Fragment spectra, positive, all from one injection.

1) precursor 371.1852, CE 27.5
> 20 %: [153.0184 [C7H5O4+] / 95.0497 [C6H7O+] / 91.0547 [C7H7+] / 105.0704 [C8H9+] / 79.0550 [C6H7+] / 93.0705 [C7H9+] / 121.0651 [C8H9O+] / 145.1011 [C11H13+] / 119.0859 [C9H11+] / 67.0551 [C5H7+]]
Assignment: The ion is C22H27O5+.

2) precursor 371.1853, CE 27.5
> 20 %: [153.0183 [C7H5O4+] / 205.0496 [C11H9O4+ (C11H18O lost)] / 153.0546 [C8H9O3+] / 105.0703 [C8H9+] / 167.0340 [C8H7O4+] / 133.1013 [C10H13+] / 353.1744 [C22H25O4+ (H2O lost)] / 91.0547 [C7H7+] / 93.0705 [C7H9+] / 119.0860 [C9H11+]]
Assignment: The ion is C22H27O5+.

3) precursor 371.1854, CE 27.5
5–20 %: [81.0706 [C6H9+] / 91.0549 [C7H7+] / 105.0703 [C8H9+] / 93.0705 [C7H9+]]
> 20 %: [153.0184 [C7H5O4+] / 205.0497 [C11H9O4+ (C11H18O lost)] / 353.1747 [C22H25O4+ (H2O lost)] / 371.1851 [precursor] / 185.1327 [C14H17+ (C8H10O5 lost)] / 119.0858 [C9H11+]]
Assignment: The ion is C22H27O5+.

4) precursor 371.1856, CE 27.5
5–20 %: [167.0341 [C8H7O4+] / 81.0706 [C6H9+] / 93.0705 [C7H9+]]
> 20 %: [371.1843 [precursor] / 205.0497 [C11H9O4+ (C11H18O lost)] / 153.0184 [C7H5O4+] / 231.0654 [C13H11O4+ (C9H16O lost)] / 79.0550 [C6H7+] / 67.0551 [C5H7+] / 91.0547 [C7H7+]]
Assignment: The ion is C22H27O5+.

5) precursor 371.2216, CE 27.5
> 20 %: [153.0546 [C8H9O3+] / 153.0183 [C7H5O4+] / 371.2220 [precursor] / 167.0340 [C8H7O4+] / 105.0703 [C8H9+] / 133.1013 [C10H13+] / 205.0498 [C11H9O4+ (C12H22 lost)] / 91.0548 [C7H7+] / 93.0704 [C7H9+] / 353.1748]
Assignment: The ion is C23H31O4+.

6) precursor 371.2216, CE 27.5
> 20 %: [167.0341 [C8H7O4+] / 93.0705 [C7H9+] / 153.0547 [C8H9O3+] / 79.0549 [C6H7+] / 187.1483 [C14H19+ (C9H12O4 lost)] / 133.1013 [C10H13+] / 147.1170 [C11H15+] / 91.0548 [C7H7+] / 371.2217 [precursor] / 105.0704 [C8H9+]]
Assignment: The ion is C23H31O4+.

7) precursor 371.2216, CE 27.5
> 20 %: [167.0340 [C8H7O4+] / 93.0704 [C7H9+] / 153.0547 [C8H9O3+] / 79.0550 [C6H7+] / 133.1013 [C10H13+] / 91.0549 [C7H7+] / 107.0860 [C8H11+] / 147.1170 [C11H15+] / 105.0703 [C8H9+] / 81.0706 [C6H9+]]
Assignment: The ion is C23H31O4+.

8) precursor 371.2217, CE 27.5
> 20 %: [167.0341 [C8H7O4+] / 153.0547 [C8H9O3+] / 93.0705 [C7H9+] / 133.1014 [C10H13+] / 187.1482 [C14H19+ (C9H12O4 lost)] / 147.1169 [C11H15+] / 91.0548 [C7H7+] / 79.0549 [C6H7+] / 231.1747 [C16H23O+ (C7H8O3 lost)] / 107.0859 [C8H11+]]
Assignment: The ion is C23H31O4+.

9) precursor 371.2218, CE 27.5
> 20 %: [167.0341 [C8H7O4+] / 93.0705 [C7H9+] / 153.0548 [C8H9O3+] / 79.0550 [C6H7+] / 133.1014 [C10H13+] / 107.0860 [C8H11+] / 187.1483 [C14H19+ (C9H12O4 lost)] / 371.2218 [precursor] / 81.0706 [C6H9+] / 105.0703 [C8H9+]]
Assignment: The ion is C23H31O4+.

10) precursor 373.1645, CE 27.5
5–20 %: [129.0701 [C10H9+] / 221.0603]
> 20 %: [137.0598 [C8H9O2+] / 151.0755 [C9H11O2+] / 189.0911 [C12H13O2+ (C9H12O4 lost)] / 285.1124 [C17H17O4+ (C4H8O2 lost)] / 253.1222 [C17H17O2+ (C4H8O4 lost)] / 313.1436 [C19H21O4+ (C2H4O2 lost)] / 91.0548 [C7H7+] / 157.0650 [C11H9O+]]
Assignment: The ion is C21H25O6+.

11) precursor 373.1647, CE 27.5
5–20 %: [221.0603 / 129.0701 [C10H9+] / 157.0650 [C11H9O+] / 221.0958 [C16H13O+ (C5H12O5 lost)]]
> 20 %: [137.0598 [C8H9O2+] / 151.0755 [C9H11O2+] / 189.0911 [C12H13O2+ (C9H12O4 lost)] / 285.1124 [C17H17O4+ (C4H8O2 lost)] / 313.1431 [C19H21O4+ (C2H4O2 lost)] / 253.1227 [C17H17O2+ (C4H8O4 lost)]]
Assignment: Ion C21H25O6+, likely [M+H]+ of C21H24O6; structure open.

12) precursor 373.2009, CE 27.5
5–20 %: [79.0549 [C6H7+] / 93.0705 [C7H9+] / 67.0551 [C5H7+] / 121.1014 [C9H13+] / 205.0497 [C11H9O4+ (C11H20O lost)] / 81.0706 [C6H9+] / 355.1910 [C22H27O4+ (H2O lost)] / 95.0861 [C7H11+] / 373.2010 [precursor]]
> 20 %: [153.0184 [C7H5O4+]]
Assignment: The ion is C22H29O5+.

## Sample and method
Study organism: Syzygium hancei
MS platform: Q Exactive
Title: Reference metabolome of Syzygium hancei, several tissues, redundant spectra removed
